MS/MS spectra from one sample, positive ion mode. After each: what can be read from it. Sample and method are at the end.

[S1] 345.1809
(57.0700 4)|(67.0542 4)|(69.0698 4)|(81.0696 4) = C6H9+|(82.0649 4) = C5H8N+|(84.0806 100) = C5H10N+|(93.0698 4) = C7H9+|(95.0853 4)|(126.0911 13) = C7H12NO+|(135.0803 4)|(174.0908 14) = C11H12NO+ (C8H13NO3 lost)|(240.1377 5) = C16H18NO+ (C3H7NO3 lost)|(257.1645 12) = C16H21N2O+ (C3H4O3 lost)|(291.1953 4)|(299.1749 20) = C18H23N2O2+ (CH2O2 lost)|(303.1703 6) = C17H23N2O3+ (C2H2O lost)|(327.1677 6)|(345.1796 18) = precursor
Result: Best ion formula, uncertain: C19H25N2O4+. Elutes at 303 s.

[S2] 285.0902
(55.0544 6) = C4H7+|(61.0107 19) = C2H5S+|(81.0697 6) = C6H9+|(84.0806 6) = C5H10N+|(114.0550 5) = C5H8NO2+ (C7H9NO2S lost)|(126.0549 5) = C6H8NO2+ (C6H9NO2S lost)|(126.0914 5) = C7H12NO+ (C5H5NO3S lost)|(132.0680 11) = C8H8N2+•|(133.0762 21) = C8H9N2+ (C4H8O4S lost)|(138.0245 23) = C6H6N2S+•|(154.0858 18) = C8H12NO2+ (C4H5NO2S lost)|(166.0554 7)|(168.1019 15) = C9H14NO2+ (C3H3NO2S lost)|(179.0636 6) = C9H11N2S+ (C3H6O4 lost)|(225.0690 14) = C10H13N2O2S+ (C2H4O2 lost)|(243.0785 8) = C10H15N2O3S+ (C2H2O lost)|(271.0742 100) = C11H15N2O4S+ (CH2 lost)|(285.0892 14) = precursor
Result: Ion C12H17N2O4S+, likely [M+H]+ of C12H16N2O4S; structure open. Elutes at 264 s.
Possible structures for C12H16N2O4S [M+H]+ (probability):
- COC(=O)c1ccc(NC(CCSC)C(=O)O)cn1 (in silico) (0.21)
- none of these (0.79)

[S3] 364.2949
(67.0542 4) = C5H7+|(68.0494 3) = C4H6N+|(80.0492 3) = C5H6N+|(81.0696 3) = C6H9+|(83.0603 6) = C4H7N2+|(84.0807 4) = C5H10N+|(95.0603 45) = C5H7N2+|(107.0602 4) = C6H7N2+|(109.0760 3) = C6H9N2+|(121.0759 4) = C7H9N2+|(135.0914 5) = C8H11N2+|(301.2634 4) = C20H33N2+ (CH5NO2 lost)|(317.2580 18) = C20H33N2O+ (CH5NO lost)|(329.2577 12) = C21H33N2O+ (H2O + NH3 lost)|(335.2686 22) = C20H35N2O2+ (CH3N lost)|(346.2845 4) = C21H36N3O+ (H2O lost)|(347.2682 17) = C21H35N2O2+ (NH3 lost)|(364.2949 100) = precursor
Result: Ion formula C21H38N3O2+; adduct and structure open. Elutes at 289 s.

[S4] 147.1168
(54.9903 2)|(55.0544 6) = C4H7+ (C7H8 lost)|(64.9273 13)|(67.0542 4) = C5H7+ (C6H8 lost)|(68.0701 2)|(79.0541 3) = C6H7+ (C5H8 lost)|(81.0696 3)|(84.0807 7)|(91.0541 30) = C7H7+ (C4H8 lost)|(105.0697 82) = C8H9+ (C3H6 lost)|(117.0697 5) = C9H9+ (C2H6 lost)|(119.0490 5)|(119.0854 75) = C9H11+ (C2H4 lost)|(123.9641 34)|(130.0858 2)|(145.1012 5)|(147.1165 100) = precursor
Result: Ion formula C11H15+; adduct and structure open. May be an in-source fragment. Elutes at 283 s.

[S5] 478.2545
(69.0697 4) = C5H9+|(70.0651 14) = C4H8N+|(84.0806 3)|(86.0963 23) = C5H12N+|(91.0542 2)|(93.0696 3)|(102.0548 3)|(103.0539 3)|(107.0854 3)|(116.0704 39) = C5H10NO2+|(120.0806 100) = C8H10N+|(126.0218 3)|(188.1276 14) = C9H18NO3+|(216.1227 8) = C10H18NO4+|(234.1485 2)|(263.1380 12) = C14H19N2O3+|(363.1909 5) = C19H27N2O5+ (C5H9NO2 lost)|(478.2616 4)
Result: Ion C24H36N3O7+, likely [M+H]+ of C24H35N3O7; structure open. Likely class: Carboxylic acids and derivatives. Elutes at 298 s.

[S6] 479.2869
(55.0544 8) = C4H7+|(70.0650 8) = C4H8N+|(72.0807 61) = C4H10N+|(84.0806 23) = C5H10N+|(86.0963 30) = C5H12N+|(91.0540 8) = C7H7+|(119.0492 7) = C8H7O+|(120.0805 10) = C8H10N+|(136.0756 100) = C8H10NO+|(146.1172 23) = C7H16NO2+|(160.1118 44) = C11H14N+|(162.1273 11) = C11H16N+|(207.1124 42) = C11H15N2O2+|(223.1436 7) = C12H19N2O2+|(235.1073 54) = C12H15N2O3+|(245.1856 23) = C12H25N2O3+|(265.1538 63) = C14H21N2O3+|(334.1756 16) = C17H24N3O4+ (C7H15NO2 lost)
Result: Ion C24H39N4O6+, likely [M+H]+ of C24H38N4O6; structure open. Likely class: Polypeptides. Elutes at 273 s.

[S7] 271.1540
(81.0698 44) = C6H9+ (C8H14O5 lost)|(93.0697 27) = C7H9+ (C7H14O5 lost)|(95.0855 21) = C7H11+ (C7H12O5 lost)|(105.0698 35) = C8H9+ (C6H14O5 lost)|(107.0854 34) = C8H11+ (C6H12O5 lost)|(109.0647 18) = C7H9O+ (C7H14O4 lost)|(119.0855 29) = C9H11+ (C5H12O5 lost)|(121.1012 24) = C9H13+ (C5H10O5 lost)|(123.1166 30) = C9H15+ (C5H8O5 lost)|(147.1167 97) = C11H15+ (C3H8O5 lost)|(165.1272 100) = C11H17O+ (C3H6O4 lost)|(169.0642 23) = C12H9O+ (C2H14O4 lost)|(183.1378 22) = C11H19O2+ (C3H4O3 lost)|(193.1222 17) = C12H17O2+ (C2H6O3 lost)|(215.0701 19)|(229.1430 63) = C12H21O4+ (C2H2O lost)|(235.1327 26) = C14H19O3+ (2 H2O lost)|(253.1425 47) = C14H21O4+ (H2O lost)
Result: Ion C14H23O5+, likely [M+H]+ of C14H22O5; structure open. Elutes at 290 s.

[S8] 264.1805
(55.0544 10) = C4H7+|(67.0542 11) = C5H7+ (C7H19NO5 lost)|(69.0698 9) = C5H9+ (C7H17NO5 lost)|(81.0698 40) = C6H9+ (C6H17NO5 lost)|(91.0541 12) = C7H7+ (C5H19NO5 lost)|(93.0695 12) = C7H9+ (C5H17NO5 lost)|(95.0854 15) = C7H11+ (C5H15NO5 lost)|(105.0699 22) = C8H9+ (C4H17NO5 lost)|(107.0851 15) = C8H11+ (C4H15NO5 lost)|(121.1009 17) = C9H13+ (C3H13NO5 lost)|(123.1167 79) = C9H15+ (C3H11NO5 lost)|(137.1323 10) = C10H17+ (C2H9NO5 lost)|(147.1167 87) = C11H15+ (CH11NO5 lost)|(165.1273 95) = C11H17O+ (CH9NO4 lost)|(183.1376 37) = C11H19O2+ (CH7NO3 lost)|(193.1224 26) = C12H17O2+ (H9NO3 lost)|(211.1321 23) = C12H19O3+ (2 H2O + NH3 lost)|(229.1430 100) = C12H21O4+ (H2O + NH3 lost)
Result: Ion formula C12H26NO5+; adduct and structure open. Elutes at 282 s.

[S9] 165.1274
(67.0542 16) = C5H7+ (C6H10O lost)|(79.0541 16) = C6H7+ (C5H10O lost)|(81.0697 59) = C6H9+ (C5H8O lost)|(91.0541 18) = C7H7+ (C4H10O lost)|(93.0698 25) = C7H9+ (C4H8O lost)|(95.0854 19) = C7H11+ (C4H6O lost)|(105.0697 46) = C8H9+ (C3H8O lost)|(107.0853 48) = C8H11+ (C3H6O lost)|(109.0645 27) = C7H9O+ (C4H8 lost)|(109.1012 11) = C8H13+ (C3H4O lost)|(119.0854 33) = C9H11+ (C2H6O lost)|(121.1011 36) = C9H13+ (C2H4O lost)|(123.0803 29) = C8H11O+ (C3H6 lost)|(123.1165 14) = C9H15+ (C2H2O lost)|(127.0754 12)|(147.0802 14)|(147.1166 57) = C11H15+ (H2O lost)|(165.1272 100) = precursor
Result: Ion formula C11H17O+; adduct and structure open. Likely class: Organooxygen compounds. Elutes at 289 s.

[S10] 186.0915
(100.9667 2)|(115.0542 2) = C9H7+ (C3H5NO lost)|(126.0913 2)|(129.0701 1) = C10H9+ (C2H3NO lost)|(130.0650 23) = C9H8N+ (C3H4O lost)|(140.1073 1)|(141.0698 3) = C11H9+ (CH3NO lost)|(142.0651 2) = C10H8N+ (C2H4O lost)|(143.0729 8) = C10H9N+•|(143.0836 2)|(144.0796 1) = C10H10N+ (C2H2O lost)|(156.0804 5) = C11H10N+ (CH2O lost)|(158.0966 5) = C11H12N+ (CO lost)|(160.0762 2) = C10H10NO+ (C2H2 lost)|(162.9680 1)|(168.0804 2) = C12H10N+ (H2O lost)|(184.0756 16)|(186.0910 100) = precursor
Result: Level 4: C12H11NO | [M+H]+. Elutes at 255 s.

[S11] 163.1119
(55.0544 10) = C4H7+ (C7H8O lost)|(57.0701 19) = C4H9+ (C7H6O lost)|(69.0335 15) = C4H5O+ (C7H10 lost)|(79.0540 19) = C6H7+ (C5H8O lost)|(81.0699 10) = C6H9+ (C5H6O lost)|(89.0597 8)|(91.0540 14) = C7H7+ (C4H8O lost)|(93.0697 44) = C7H9+ (C4H6O lost)|(105.0700 18) = C8H9+ (C3H6O lost)|(107.0854 29) = C8H11+ (C3H4O lost)|(117.0697 8) = C9H9+ (C2H6O lost)|(119.0855 20) = C9H11+ (C2H4O lost)|(121.1010 22) = C9H13+ (C2H2O lost)|(135.0807 8) = C9H11O+ (C2H4 lost)|(135.1160 9) = C10H15+ (CO lost)|(136.0755 13)|(145.1009 30) = C11H13+ (H2O lost)|(163.1114 100) = precursor
Result: Ion formula C11H15O+; adduct and structure open. Elutes at 275 s.

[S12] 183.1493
(55.0544 3)|(56.9423 5)|(57.0701 15) = C4H9+ (C6H10N2O lost)|(72.0807 100) = C4H10N+ (C6H9NO lost)|(72.9371 2)|(81.0698 2)|(85.0647 3)|(113.9635 14)|(131.9741 5)|(141.9586 3)|(156.1381 8) = C9H18NO+ (HCN lost)|(159.9690 2)
Result: Ion C10H19N2O+, likely [M+H]+ of C10H18N2O; structure open. Elutes at 298 s.

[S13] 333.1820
(67.0542 4) = C5H7+|(81.0697 4) = C6H9+|(84.0807 10) = C5H10N+|(98.0599 7) = C5H8NO+|(100.0756 20) = C5H10NO+|(103.0540 38) = C8H7+|(105.0696 4) = C8H9+|(109.0648 5) = C7H9O+|(125.1072 13) = C7H13N2+|(126.0912 29) = C7H12NO+|(131.0490 100) = C9H7O+|(140.1431 14) = C9H18N+ (C9H7NO4 lost)|(143.1179 6) = C7H15N2O+ (C11H10O3 lost)|(144.1014 8) = C7H14NO2+ (C11H11NO2 lost)|(185.1283 29) = C9H17N2O2+ (C9H8O2 lost)|(203.1393 27) = C9H19N2O3+ (C9H6O lost)|(255.1118 5) = C15H15N2O2+ (C3H10O2 lost)|(289.1542 5) = C16H21N2O3+ (C2H4O lost)
Result: Ion C18H25N2O4+, likely [M+H]+ of C18H24N2O4; structure open. Likely class: Cinnamic acids and derivatives. Elutes at 278 s.

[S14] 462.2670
(55.0544 18) = C4H7+|(67.0542 21) = C5H7+|(79.0540 18) = C6H7+|(81.0697 28) = C6H9+|(93.0697 20) = C7H9+|(105.0697 27) = C8H9+|(107.0852 23) = C8H11+|(119.0855 20) = C9H11+|(126.0217 88) = C2H8NO3S+|(131.0853 19) = C10H11+|(145.1006 19) = C11H13+|(147.1167 15) = C11H15+|(159.1163 24) = C12H15+|(199.1479 19) = C15H19+|(209.1320 16) = C16H17+|(319.2414 21) = C24H31+ (C2H9NO4S lost)|(337.2520 51) = C24H33O+ (C2H7NO3S lost)|(462.2636 100) = precursor
Result: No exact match. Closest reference: (((7a,12b)-7,12-dihydroxy-24-oxocholan-24-yl)amino)ethanesulfonic acid, CC(CCC(=O)NCCS(=O)(=O)O)C1CCC2C3C(O)CC4CCCCC4(C)C3CC(O)C12C ([M+H-2H2O]+ 464.2829), shifted by -2.0157 (-H2). (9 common, 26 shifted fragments) That gives C26H40NO4S+. The link is tentative. Elutes at 303 s.

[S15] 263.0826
(58.9951 2)|(67.0541 2) = C5H7+ (C8H5FN2O3 lost)|(70.0651 7) = C4H8N+ (C9H4FNO3 lost)|(79.0539 2) = C6H7+ (C7H5FN2O3 lost)|(81.0696 2) = C6H9+ (C7H3FN2O3 lost)|(91.0542 6) = C7H7+ (C6H5FN2O3 lost)|(93.0698 2) = C7H9+ (C6H3FN2O3 lost)|(95.0489 2) = C6H7O+ (C7H5FN2O2 lost)|(105.0696 2) = C8H9+ (C5H3FN2O3 lost)|(116.0704 2)|(120.0807 3) = C8H10N+ (C5H2FNO3 lost)|(128.0526 12)|(177.0808 4)|(204.0328 14) = C10H5FN2O2+•|(217.0765 3) = C12H10FN2O+ (CH2O2 lost)|(222.0431 2) = C10H7FN2O3+•|(245.0714 7) = C13H10FN2O2+ (H2O lost)|(263.0820 100) = precursor
Result: Ion C13H12FN2O3+, likely [M+H]+ of C13H11FN2O3; structure open. Likely class: Quinolines and derivatives. Elutes at 269 s.
Possible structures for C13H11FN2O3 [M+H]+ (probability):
- Nc1cc2c(cc1F)c(=O)c(C(=O)O)cn2C1CC1 (0.35)
- none of these (0.65)

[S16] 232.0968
(86.0962 4)|(91.0540 3)|(103.0540 7) = C8H7+ (C5H7NO3 lost)|(130.0650 16) = C9H8N+ (C4H6O3 lost)|(131.0491 4) = C9H7O+ (C4H7NO2 lost)|(158.0598 32) = C10H8NO+ (C3H6O2 lost)|(184.0756 2)|(186.0912 47) = C12H12NO+ (CH2O2 lost)|(204.1017 100) = C12H14NO2+ (CO lost)|(232.0964 59) = precursor
Result: Ion C13H14NO3+, likely [M+H]+ of C13H13NO3; structure open. Likely class: Quinolines and derivatives. Elutes at 266 s.

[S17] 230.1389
(67.0542 11) = C5H7+ (C6H13NO4 lost)|(70.0651 2)|(76.0391 5) = C2H6NO2+ (C9H14O2 lost)|(81.0698 43) = C6H9+ (C5H11NO4 lost)|(86.0962 3)|(99.0440 2)|(99.0803 100) = C6H11O+ (C5H9NO3 lost)|(109.1010 36) = C8H13+ (C3H7NO4 lost)|(137.0959 2)|(156.0653 3)|(166.1222 3)|(173.1170 6) = C9H17O3+ (C2H3NO lost)|(212.1274 11) = C11H18NO3+ (H2O lost)|(230.1382 20) = precursor
Result: Ion formula C11H20NO4+; adduct and structure open. Likely class: Carboxylic acids and derivatives. Elutes at 256 s.

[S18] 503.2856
(70.0651 22) = C4H8N+|(82.0650 14) = C5H8N+|(84.0806 21) = C5H10N+|(86.0962 64) = C5H12N+|(91.0540 10) = C7H7+|(93.0698 13) = C7H9+|(95.0489 11) = C6H7O+|(100.0756 30) = C5H10NO+|(112.1120 54) = C7H14N+|(116.0705 80) = C5H10NO2+|(120.0808 62) = C8H10N+|(126.1272 15) = C8H16N+|(169.1334 43) = C9H17N2O+|(197.1283 11) = C10H17N2O2+|(213.1594 100) = C11H21N2O2+|(241.1539 82) = C12H21N2O3+|(263.1388 78) = C14H19N2O3+|(388.2218 27) = C21H30N3O4+ (C5H9NO2 lost)
Result: Ion formula C26H39N4O6+; adduct and structure open. Elutes at 298 s.

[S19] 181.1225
(55.0544 6) = C4H7+ (C7H10O2 lost)|(67.0541 9) = C5H7+ (C6H10O2 lost)|(79.0541 20) = C6H7+ (C5H10O2 lost)|(81.0698 12) = C6H9+ (C5H8O2 lost)|(91.0539 8) = C7H7+ (C4H10O2 lost)|(93.0698 60) = C7H9+ (C4H8O2 lost)|(95.0490 6) = C6H7O+ (C5H10O lost)|(105.0696 10) = C8H9+ (C3H8O2 lost)|(107.0854 45) = C8H11+ (C3H6O2 lost)|(109.0647 9) = C7H9O+ (C4H8O lost)|(116.9719 7)|(119.0853 8) = C9H11+ (C2H6O2 lost)|(121.1010 100) = C9H13+ (C2H4O2 lost)|(135.0799 6) = C9H11O+ (C2H6O lost)|(135.1167 15) = C10H15+ (CH2O2 lost)|(145.1013 7) = C11H13+ (2 H2O lost)|(163.1115 24) = C11H15O+ (H2O lost)|(181.1216 15) = precursor
Result: Ion C11H17O2+, likely [M+H]+ of C11H16O2; structure open. Elutes at 274 s.

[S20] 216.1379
(81.0696 3)|(91.0542 5) = C7H7+ (C7H11NO lost)|(121.0646 3)|(125.8578 3)|(145.0885 9)|(146.0467 2)|(156.0800 3)|(172.0757 14) = C11H10NO+ (C3H8 lost)|(173.0834 23) = C11H11NO+•|(186.0912 17) = C12H12NO+ (C2H6 lost)|(188.1068 13) = C12H14NO+ (C2H4 lost)|(201.1145 98) = C13H15NO+•|(209.8646 3)|(216.1379 100) = precursor
Result: Ion formula C14H18NO+; adduct and structure open. Elutes at 285 s.

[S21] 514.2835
(55.0544 17) = C4H7+|(79.0539 17) = C6H7+|(81.0698 32) = C6H9+|(84.0807 19) = C5H10N+|(85.0283 21) = C4H5O2+|(93.0695 17) = C7H9+|(95.0854 24) = C7H11+|(105.0696 19) = C8H9+|(126.0217 100) = C2H8NO3S+|(133.1013 19) = C10H13+|(157.1006 19) = C12H13+|(211.1472 18) = C16H19+|(227.1420 18) = C16H19O+|(335.2353 41) = C24H31O+ (C2H13NO6S lost)|(353.2463 37) = C24H33O2+ (C2H11NO5S lost)|(460.2517 32) = C26H38NO4S+ (3 H2O lost)|(478.2625 78) = C26H40NO5S+ (2 H2O lost)|(496.2693 27) = C26H42NO6S+ (H2O lost)
Result: Ion C26H44NO7S+, likely [M+H]+ of C26H43NO7S; structure open. Likely class: Steroids and steroid derivatives. Elutes at 308 s.
Possible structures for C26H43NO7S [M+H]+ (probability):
- 7-oxo-taurodeoxycholate, CC(CCC(=O)NCCS(=O)(=O)O)C1CCC2C3C(=O)CC4CC(O)CCC4(C)C3CC(O)C12C (0.07)
- CC(CCC(=O)NCCS(=O)(=O)O)C1CCC2C3C(=O)C(O)C4CC(O)CCC4(C)C3CCC12C (in silico) (0.06)
- none of these (0.87)

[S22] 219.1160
(58.0651 4) = C3H8N+ (C6H11NO2S lost)|(71.0490 37) = C4H7O+ (C5H12N2OS lost)|(72.0443 23) = C3H6NO+ (C6H13NOS lost)|(78.0370 16) = C2H8NS+ (C7H11NO2 lost)|(91.0541 7) = C7H7+ (C2H12N2O2S lost)|(93.0696 4) = C7H9+ (C2H10N2O2S lost)|(100.0754 18) = C5H10NO+ (C4H9NOS lost)|(102.0370 19) = C4H8NS+ (C5H11NO2 lost)|(114.0371 6) = C5H8NS+ (C4H11NO2 lost)|(117.0696 5) = C9H9+ (H10N2O2S lost)|(120.0474 8) = C4H10NOS+ (C5H9NO lost)|(131.0636 12) = C5H11N2S+ (C4H8O2 lost)|(131.0853 6)|(132.0474 19) = C5H10NOS+ (C4H9NO lost)|(142.0861 100) = C7H12NO2+ (C2H7NS lost)|(149.0741 52) = C5H13N2OS+ (C4H6O lost)|(201.1265 5)|(219.1156 22) = precursor
Result: Ion formula C9H19N2O2S+; adduct and structure open. Likely class: Carboxylic acids and derivatives. May be an in-source fragment. Elutes at 281 s.

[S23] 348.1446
(84.0807 9)|(86.0599 3)|(91.0542 3)|(107.0490 8) = C7H7O+|(123.0437 8) = C7H7O2+|(136.0616 5)|(173.0595 4) = C11H9O2+ (C7H13NO4 lost)|(207.0803 6) = C15H11O+ (C3H11NO5 lost)|(210.0691 3)|(217.0401 3)|(221.0960 12) = C16H13O+ (C2H9NO5 lost)|(225.0909 14) = C15H13O2+ (C3H9NO4 lost)|(245.1083 4)|(249.0903 24) = C17H13O2+ (CH9NO4 lost)|(267.1010 38) = C17H15O3+ (CH7NO3 lost)|(277.0856 6) = C18H13O3+ (H9NO3 lost)|(295.0960 100) = C18H15O4+ (2 H2O + NH3 lost)|(313.1066 16) = C18H17O5+ (H2O + NH3 lost)
Result: Ion C18H22NO6+, likely [M+NH4]+ of C18H18O6; structure open. Elutes at 263 s.
Possible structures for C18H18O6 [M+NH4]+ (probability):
- O=C(O)CCc1ccc(O)c(-c2cc(CCC(=O)O)ccc2O)c1 (0.09)
- 2,2-bis(3-hydroxyphenyl)hexanedioic acid, O=C(O)CCCC(C(=O)O)(c1cccc(O)c1)c1cccc(O)c1 (0.04)
- O=C(O)CCc1cccc(O)c1-c1c(O)cccc1CCC(=O)O (in silico) (0.03)
- none of these (0.84)

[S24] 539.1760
(70.0650 9)|(84.0807 8)|(86.0962 6)|(107.0490 100) = C7H7O+|(110.0711 5)|(247.0592 5) = C13H11O5+|(259.0596 6) = C14H11O5+|(271.0594 5) = C15H11O5+|(353.1021 5)|(383.1117 6)|(401.1193 6)|(407.1107 5) = C23H19O7+ (C2H12O6 lost)|(419.1106 6) = C24H19O7+ (CH12O6 lost)|(437.1222 11) = C24H21O8+ (CH10O5 lost)|(449.1222 5) = C25H21O8+ (H10O5 lost)|(455.1336 6) = C24H23O9+ (CH8O4 lost)|(467.1320 7) = C25H23O9+ (H8O4 lost)|(485.1415 10) = C25H25O10+ (3 H2O lost)
Result: Ion C25H31O13+, likely [M+H]+ of C25H30O13; structure open. Elutes at 271 s.

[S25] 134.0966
(55.0544 2) = C4H7+ (C5H5N lost)|(56.0496 3) = C3H6N+ (C6H6 lost)|(57.0337 5)|(67.0541 3) = C5H7+ (C4H5N lost)|(79.0541 1) = C6H7+ (C3H5N lost)|(80.0494 11) = C5H6N+ (C4H6 lost)|(86.0597 3)|(91.0539 2) = C7H7+ (C2H5N lost)|(93.0575 1)|(104.0705 2)|(106.0651 6) = C7H8N+ (C2H4 lost)|(106.0716 1)|(116.0704 3)|(117.0695 2) = C9H9+ (NH3 lost)|(118.0647 2) = C8H8N+ (CH4 lost)|(119.0728 4) = C8H9N+•|(132.0804 1)|(134.0962 100) = precursor
Result: Ion formula C9H12N+; adduct and structure open. May be an in-source fragment. Elutes at 254 s.

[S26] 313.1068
(67.0541 8) = C5H7+|(81.0697 8) = C6H9+|(91.0540 5) = C7H7+|(93.0698 5) = C7H9+|(95.0854 5) = C7H11+|(107.0490 100) = C7H7O+|(107.0853 4)|(121.1010 4)|(145.0647 5) = C10H9O+ (C8H8O4 lost)|(175.0750 4) = C11H11O2+ (C7H6O3 lost)|(207.0641 4)|(219.0637 4)|(253.0857 15) = C16H13O3+ (C2H4O2 lost)|(267.0752 6)|(267.1013 17) = C17H15O3+ (CH2O2 lost)|(295.0694 5)|(295.0983 9)|(313.1085 6) = precursor
Result: Ion formula C18H17O5+; adduct and structure open. Elutes at 308 s.

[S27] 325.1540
(70.0651 4)|(84.0806 4)|(117.0699 3)|(123.0439 11) = C7H7O2+|(144.0806 100) = C10H10N+ (C9H11NO3 lost)|(161.1072 8) = C10H13N2+ (C9H8O3 lost)|(220.1077 5)|(325.1523 10) = precursor
Result: Ion C19H21N2O3+, likely [M+H]+ of C19H20N2O3; structure open. Elutes at 294 s.
Possible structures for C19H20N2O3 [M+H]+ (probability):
- O=C(CCc1ccc(O)c(O)c1)NCCc1c[nH]c2ccccc12 (in silico) (0.21)
- none of these (0.79)

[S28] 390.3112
(67.0543 8) = C5H7+|(79.0540 5) = C6H7+|(81.0696 9) = C6H9+|(83.0601 8) = C4H7N2+|(84.0807 9) = C5H10N+|(91.0542 6) = C7H7+|(93.0698 7) = C7H9+|(95.0602 47) = C5H7N2+|(95.0855 8) = C7H11+|(107.0602 6) = C6H7N2+|(109.0760 6) = C6H9N2+|(121.0761 5) = C7H9N2+|(135.0914 5) = C8H11N2+|(343.2719 13)|(355.2732 14) = C23H35N2O+ (H2O + NH3 lost)|(361.2836 31) = C22H37N2O2+ (CH3N lost)|(373.2834 13) = C23H37N2O2+ (NH3 lost)|(390.3115 100) = precursor
Result: Ion formula C23H40N3O2+; adduct and structure open. Elutes at 306 s.

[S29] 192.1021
(81.0704 2) = C6H9+ (C5H5NO2 lost)|(120.0442 7) = C7H6NO+ (C4H8O lost)|(122.0602 15) = C7H8NO+ (C4H6O lost)|(122.0688 3)|(128.0497 3) = C9H6N+ (C2H8O2 lost)|(134.0838 2)|(138.0549 5) = C7H8NO2+ (C4H6 lost)|(146.0598 40) = C9H8NO+ (C2H6O lost)|(148.0747 3) = C9H10NO+ (C2H4O lost)|(150.0907 3) = C9H12NO+ (C2H2O lost)|(150.1272 2)|(162.0544 5) = C9H8NO2+ (C2H6 lost)|(164.0586 4)|(164.0714 16)|(174.0548 3)|(174.0910 6) = C11H12NO+ (H2O lost)|(192.1016 100) = precursor
Result: Ion formula C11H14NO2+; adduct and structure open. Elutes at 265 s.

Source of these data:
Organism or sample type: Mus musculus
Instrument: Q Exactive
Strain: C57BL/6J
Material: feces
Method: Q Exactive
Project: Hyperglycemic Gut Antibiotic Resilience
MassIVE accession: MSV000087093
